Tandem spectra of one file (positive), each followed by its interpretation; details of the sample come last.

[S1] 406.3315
107.0496 | 100% C7H7O+
133.0649 | 18% C9H9O+
150.0920 | 6% C9H12NO+
168.1020 | 67% C9H14NO2+
388.3220 | 7% C25H42NO2+ (loss of H2O)
393.8147 | 5%
-> C25H44NO3+; most likely C25H43NO3 as [M+H]+. No structure assigned. Confidence 1.00. RT 7.3 min.
Possible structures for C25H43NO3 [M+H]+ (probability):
- CCCCCCCCCCCCCCCC(=O)NC(CO)Cc1ccc(O)cc1 (in silico) 17%
- something else 83%

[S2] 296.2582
55.0551 | 2%
69.0705 | 2%
71.0862 | 6% C5H11+
81.0705 | 6% C6H9+
83.0862 | 3%
95.0860 | 4% C7H11+
99.0809 | 5% C6H11O+
110.0603 | 17% C6H8NO+
121.1011 | 2%
147.1172 | 4% C11H15+
250.2527 | 10% C17H32N+ (loss of CH2O2)
278.2478 | 100% C18H32NO+ (loss of H2O)
279.2264 | 3%
279.2557 | 9%
296.2561 | 7% precursor
-> C18H34NO2+; most likely C18H33NO2 as [M+H]+. No structure assigned. Confidence 0.81. RT 6.7 min.

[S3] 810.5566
55.9098 | 4%
57.0707 | 16% C4H9+
71.0863 | 36% C5H11+
85.1018 | 17% C6H13+
87.0448 | 33% C4H7O2+
89.0603 | 100% C4H9O2+
121.0650 | 12% C8H9O+
124.0387 | 4%
131.0707 | 7% C6H11O3+
133.0861 | 57% C6H13O3+
147.0808 | 7% C10H11O+
149.0960 | 6% C10H13O+
175.0974 | 6% C8H15O4+
177.1122 | 14% C8H17O4+
247.2056 | 17% C17H27O+
291.2321 | 21% C19H31O2+
377.8584 | 5%
403.4910 | 5%
-> C41H80NO14+; most likely C41H76O14 as [M+NH4]+. No structure assigned. Confidence 0.94. RT 6.8 min.
Possible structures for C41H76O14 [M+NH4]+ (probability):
- CCCCCCCCCc1ccc(OCCOCCOCCOCCOCCOCCOCCOCCOCCOCCOCCOCCOCCO)cc1 46%
- CCCCCCC(C)(C)c1ccc(OCCOCCOCCOCCOCCOCCOCCOCCOCCOCCOCCOCCOCCO)cc1 7%
- CCC(C)CCC(CC)c1ccc(OCCOCCOCCOCCOCCOCCOCCOCCOCCOCCOCCOCCOCCO)cc1 5%
- CCCCCC(C)(CC)c1ccc(OCCOCCOCCOCCOCCOCCOCCOCCOCCOCCOCCOCCOCCO)cc1 4%
- something else 38%

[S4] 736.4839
51.0068 | 4% H3O3+
57.0707 | 15% C4H9+
59.0500 | 6% C3H7O+
71.0863 | 25% C5H11+
83.9515 | 5%
85.1018 | 15% C6H13+
87.0447 | 38% C4H7O2+
89.0603 | 18% C4H9O2+
98.0658 | 5%
103.0394 | 100% C4H7O3+
103.0757 | 6% C5H11O2+
106.0277 | 5%
114.9886 | 5%
121.0650 | 14% C8H9O+
131.0705 | 10% C6H11O3+
133.0856 | 11% C6H13O3+
147.0811 | 8% C10H11O+
175.0973 | 5% C8H15O4+
211.2023 | 5%
247.2063 | 12% C17H27O+
291.2319 | 20% C19H31O2+
301.1223 | 5% C21H17O2+
328.8933 | 7%
338.1753 | 5% C21H24NO3+
537.9590 | 6%
619.8335 | 6%
-> C37H70NO13+; most likely C37H66O13 as [M+NH4]+. No structure assigned. Confidence 0.98. RT 6.8 min.
Possible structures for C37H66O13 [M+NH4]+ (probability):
- CCCCCCCCCc1ccc(OCCOCCOCCOCCOCCOCCOCCOCCOCCOCCOCC(=O)O)cc1 45%
- CCC(C)CCC(CC)c1ccc(OCCOCCOCCOCCOCCOCCOCCOCCOCCOCCOCC(=O)O)cc1 7%
- something else 48%

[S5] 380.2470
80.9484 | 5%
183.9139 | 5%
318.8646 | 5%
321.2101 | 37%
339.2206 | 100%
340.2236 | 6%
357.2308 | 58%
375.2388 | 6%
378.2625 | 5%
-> No confident match or formula. RT 6.9 min.

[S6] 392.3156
57.0708 | 3%
71.0861 | 3%
105.0707 | 3%
107.0496 | 100% C7H7O+
108.0527 | 3%
109.1021 | 2%
133.0650 | 20% C9H9O+
150.0912 | 5% C9H12NO+
151.0756 | 3%
168.1021 | 65% C9H14NO2+
169.1057 | 3%
220.0346 | 2%
374.3050 | 8% C24H40NO2+ (loss of H2O)
392.3155 | 12% precursor
-> C24H42NO3+; most likely C24H41NO3 as [M+H]+. No structure assigned. Likely class: Benzene and substituted derivatives. Confidence 0.99. RT 7.0 min.
Possible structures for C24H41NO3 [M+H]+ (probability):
- CCCCCCCCCCCCCCC(=O)NC(CO)Cc1ccc(O)cc1 (in silico) 16%
- something else 84%

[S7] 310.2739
69.0063 | 4%
85.9022 | 4%
106.8841 | 5%
110.0604 | 12% C6H8NO+
264.2686 | 7% C18H34N+ (loss of CH2O2)
292.2633 | 100% C19H34NO+ (loss of H2O)
293.2657 | 12%
310.2745 | 6% precursor
-> Composition C19H36NO2+; not identified further. Confidence 1.00. RT 7.0 min.

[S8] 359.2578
69.0706 | 6% C5H9+
81.0705 | 25% C6H9+
83.0861 | 7% C6H11+
93.0703 | 8% C7H9+
95.0860 | 26% C7H11+
107.0859 | 14% C8H11+
109.1015 | 17% C8H13+
121.1015 | 19% C9H13+
123.1170 | 8% C9H15+
133.1013 | 5% C10H13+
135.0806 | 7% C9H11O+
135.1170 | 24% C10H15+
149.1326 | 18% C11H17+
151.0754 | 62% C9H11O2+
161.0961 | 6% C11H13O+
163.1118 | 6% C11H15O+
163.1481 | 9% C12H19+
175.1118 | 26% C12H15O+
177.0910 | 32% C11H13O2+
187.1118 | 6% C13H15O+
189.1275 | 12% C13H17O+
191.1067 | 100% C12H15O2+
192.1100 | 5%
195.1378 | 7% C12H19O2+
205.1223 | 31% C13H17O2+
217.1225 | 6% C14H17O2+
313.2527 | 5% C22H33O+ (loss of CH2O2)
359.2570 | 19% precursor
-> Composition C23H35O3+; not identified further. Confidence 1.00. RT 6.8 min.

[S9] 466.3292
57.0708 | 2%
58.0659 | 4% C3H8N+
69.0581 | 3%
69.0707 | 3%
71.0865 | 3%
84.0813 | 14% C5H10N+
155.0103 | 7% C3H8O5P+
175.8873 | 3%
182.0194 | 3%
268.0499 | 3%
294.3157 | 100% C20H40N+
295.3192 | 12%
312.3260 | 47% C20H42NO+
392.2930 | 5% C20H43NO4P+ (loss of C3H6O2)
448.3196 | 14% C23H47NO5P+ (loss of H2O)
466.3291 | 20% precursor
-> C23H49NO6P+; most likely C23H48NO6P as [M+H]+. No structure assigned. Confidence 0.95. RT 7.0 min.

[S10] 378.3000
54.0598 | 6%
65.9114 | 6%
107.0496 | 100% C7H7O+
133.0650 | 21% C9H9O+
151.0763 | 6% C9H11O2+
168.1017 | 49% C9H14NO2+
168.1370 | 6%
337.2053 | 14%
355.2180 | 8%
360.2878 | 9%
378.3018 | 10% precursor
-> Composition C23H40NO3+; not identified further. Confidence 1.00. RT 6.6 min.

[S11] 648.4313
57.0707 | 9% C4H9+
59.0500 | 5% C3H7O+
71.0863 | 23% C5H11+
85.1018 | 18% C6H13+
87.0446 | 50% C4H7O2+
89.0603 | 22% C4H9O2+
103.0394 | 100% C4H7O3+
103.0756 | 4%
121.0650 | 10% C8H9O+
121.0859 | 3%
131.0702 | 13% C6H11O3+
133.0856 | 14% C6H13O3+
135.0812 | 4% C9H11O+
140.0680 | 3%
147.0653 | 8% C6H11O4+
147.0807 | 6% C10H11O+
164.8927 | 2%
165.0911 | 8% C10H13O2+
175.0964 | 12% C8H15O4+
177.1116 | 3%
191.0905 | 3%
247.2070 | 12% C17H27O+
291.2310 | 14%
335.2584 | 4% C21H35O3+
452.4304 | 3%
-> C33H62NO11+; most likely C33H58O11 as [M+NH4]+. No structure assigned. Confidence 0.99. RT 6.8 min.
Possible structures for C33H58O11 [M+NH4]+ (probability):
- CCCCCCCCCc1ccc(OCCOCCOCCOCCOCCOCCOCCOCCOCC(=O)O)cc1 (in silico) 11%
- CCC(C)CCC(CC)c1ccc(OCCOCCOCCOCCOCCOCCOCCOCCOCC(=O)O)cc1 5%
- something else 84%

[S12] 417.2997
57.0705 | 4%
69.0706 | 5% C5H9+
81.0705 | 11% C6H9+
83.0862 | 6% C6H11+
95.0858 | 8% C7H11+
99.0803 | 3%
107.0858 | 6% C8H11+
109.1018 | 6% C8H13+
121.1011 | 7% C9H13+
149.0960 | 8% C10H13O+
159.1166 | 3%
163.1128 | 5% C11H15O+
163.1481 | 4%
165.0911 | 100% C10H13O2+
166.0943 | 3%
175.1116 | 4% C12H15O+
177.0910 | 12% C11H13O2+
191.1065 | 8% C12H15O2+
199.1128 | 6% C14H15O+
201.1275 | 5% C14H17O+
203.1068 | 8% C13H15O2+
203.1427 | 4% C14H19O+
205.1227 | 10% C13H17O2+
266.2338 | 3%
307.3261 | 3%
371.2960 | 5% C25H39O2+ (loss of CH2O2)
399.2888 | 9% C26H39O3+ (loss of H2O)
417.2991 | 7% precursor
-> Composition C26H41O4+; not identified further. Likely class: Prenol lipids. Confidence 1.00. RT 6.9 min.

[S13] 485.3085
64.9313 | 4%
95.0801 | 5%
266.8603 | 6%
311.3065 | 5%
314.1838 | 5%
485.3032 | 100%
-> Unknown. RT 6.6 min.

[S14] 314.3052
69.0707 | 19% C5H9+
71.0863 | 5% C5H11+
81.0702 | 5% C6H9+
84.0316 | 4%
85.1021 | 5% C6H13+
86.0972 | 15% C5H12N+
104.1075 | 100% C5H14NO+
314.3052 | 23% precursor
-> C19H40NO2+; most likely C19H39NO2 as [M+H]+. No structure assigned. Confidence 0.98. RT 7.2 min.
Possible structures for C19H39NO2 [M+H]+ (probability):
- N-[(2R)-1-hydroxy-3-methylbutan-2-yl]tetradecanamide, CCCCCCCCCCCCCC(=O)NC(CO)C(C)C 16%
- something else 84%

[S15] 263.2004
55.0551 | 15% C4H7+
67.0550 | 14% C5H7+
69.0707 | 15% C5H9+
79.0550 | 9% C6H7+
81.0706 | 36% C6H9+
83.0860 | 12% C6H11+
93.0705 | 47% C7H9+
95.0861 | 44% C7H11+
101.0606 | 8% C5H9O2+
107.0860 | 49% C8H11+
109.1015 | 34% C8H13+
121.1015 | 58% C9H13+
123.1173 | 13% C9H15+
133.1016 | 21% C10H13+
135.0806 | 10% C9H11O+
135.1170 | 59% C10H15+
147.1169 | 18% C11H15+
149.0965 | 29% C10H13O+
149.1325 | 95% C11H17+
163.1487 | 12% C12H19+
167.1064 | 10% C10H15O2+ (loss of C7H12)
181.1223 | 11% C11H17O2+ (loss of C6H10)
193.1225 | 11% C12H17O2+ (loss of C5H10)
203.1791 | 21% C15H23+ (loss of C2H4O2)
207.1380 | 13% C13H19O2+ (loss of C4H8)
227.1803 | 14% C17H23+ (loss of 2 H2O)
245.1907 | 20% C17H25O+ (loss of H2O)
263.2014 | 100% precursor
-> Composition C17H27O2+; not identified further. Confidence 1.00. RT 6.7 min.

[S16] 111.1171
55.0551 | 37% C4H7+ (loss of C4H8)
67.0550 | 3%
69.0706 | 100% C5H9+ (loss of C3H6)
70.0739 | 3%
70.9425 | 13%
87.0045 | 8%
88.0048 | 40%
88.9530 | 5%
89.0026 | 10%
93.0707 | 2%
97.0101 | 35%
98.0078 | 15%
106.0149 | 3%
-> Composition C8H15+; not identified further. Confidence 0.99. RT 7.1 min.

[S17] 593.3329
180.1020 | 52% C10H14NO2+
181.1057 | 3%
273.1598 | 3%
301.1547 | 100% C17H21N2O3+
302.1574 | 10%
305.1854 | 3%
-> Composition C33H45N4O6+; not identified further. Confidence 1.00. RT 6.4 min.

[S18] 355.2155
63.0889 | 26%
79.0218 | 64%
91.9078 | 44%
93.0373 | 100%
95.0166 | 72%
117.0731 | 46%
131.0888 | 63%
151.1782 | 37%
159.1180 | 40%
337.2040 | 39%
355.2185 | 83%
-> No annotation. RT 7.1 min.

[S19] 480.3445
60.0815 | 7% C3H10N+
86.0970 | 49% C5H12N+
104.1074 | 100% C5H14NO+
125.0001 | 30% C2H6O4P+
181.0259 | 23% C5H10O5P+
184.0734 | 39% C5H15NO4P+
197.1991 | 3%
240.0989 | 15% C8H19NO5P+
266.2649 | 3%
446.2819 | 3%
468.7812 | 3%
480.3454 | 64% precursor
-> C24H51NO6P+; most likely C24H50NO6P as [M+H]+. No structure assigned. Confidence 0.97. RT 6.4 min.

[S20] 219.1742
57.0708 | 25% C4H9+
61.9593 | 2%
107.0851 | 2% C8H11+
161.1325 | 2% C12H17+ (loss of C3H6O)
163.1118 | 8% C11H15O+ (loss of C4H8)
173.1311 | 3%
181.9934 | 2%
203.1448 | 3%
219.1745 | 100% precursor
-> C15H23O+; most likely C15H22O as [M+H]+. No structure assigned. Confidence 0.96. RT 6.5 min.
Possible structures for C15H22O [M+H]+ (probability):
- 3,5-Di-tert-butylbenzaldehyde, CC(C)(C)c1cc(C=O)cc(C(C)(C)C)c1 13%
- something else 87%

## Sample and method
Sample origin: Rattus norvegicus
MS platform: Q Exactive
Extract: methanol-water methanol-water (1:1)
Latitude and longitude as deposited: 42.06 N, 87.67 W
Method: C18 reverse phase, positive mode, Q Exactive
Sleep: sleep deprivation
Time: time point 3
Treatment: prebiotic diet (GOS and polydextrose)
Material: feces
Strain: Sprague Dawley
Title: ONR Primary - Stool and Plasma
